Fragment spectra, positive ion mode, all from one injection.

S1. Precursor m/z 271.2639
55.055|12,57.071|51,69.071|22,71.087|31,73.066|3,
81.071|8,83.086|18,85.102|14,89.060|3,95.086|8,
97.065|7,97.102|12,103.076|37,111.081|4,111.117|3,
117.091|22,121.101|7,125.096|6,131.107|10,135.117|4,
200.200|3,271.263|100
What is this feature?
Likely formula C17H34O2 ([M+H]+, ion C17H35O2+). Retention time: 48.8 min.
Peak assignments: 271.263 C17H35O2+ precursor; 135.117 C10H15+; 131.107 C7H15O2+; 125.096 C8H13O+; 121.101 C9H13+; 117.091 C6H13O2+; 111.117 C8H15+; 111.081 C7H11O+; 103.076 C5H11O2+; 97.102 C7H13+; 97.065 C6H9O+; 95.086 C7H11+; 85.102 C6H13+; 83.086 C6H11+; 81.071 C6H9+; 73.066 C4H9O+; 71.087 C5H11+; 69.071 C5H9+; 57.071 C4H9+; 55.055 C4H7+
Ranked candidates for C17H34O2 [M+H]+: Methyl hexadecanoate, CCCCCCCCCCCCCCCC(=O)OC 38%; other 62%

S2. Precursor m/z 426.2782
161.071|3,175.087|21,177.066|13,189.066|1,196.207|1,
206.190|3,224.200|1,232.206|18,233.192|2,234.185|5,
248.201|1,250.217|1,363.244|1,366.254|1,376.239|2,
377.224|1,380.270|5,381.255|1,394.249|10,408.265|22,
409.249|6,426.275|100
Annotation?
No confident match or formula. Retention time: 48.8 min.

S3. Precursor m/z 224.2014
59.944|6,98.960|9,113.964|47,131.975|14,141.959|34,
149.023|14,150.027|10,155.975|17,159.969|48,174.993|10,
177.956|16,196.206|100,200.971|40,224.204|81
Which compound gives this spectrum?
No confident match or formula. Retention time: 48.8 min.

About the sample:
Organism or sample type: Streptomyces coelicolor
Mass spectrometer: Diones UltiMate 3000
Preparation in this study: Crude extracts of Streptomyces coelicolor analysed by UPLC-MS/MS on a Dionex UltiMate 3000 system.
Dataset: Streptomyces data August 2019
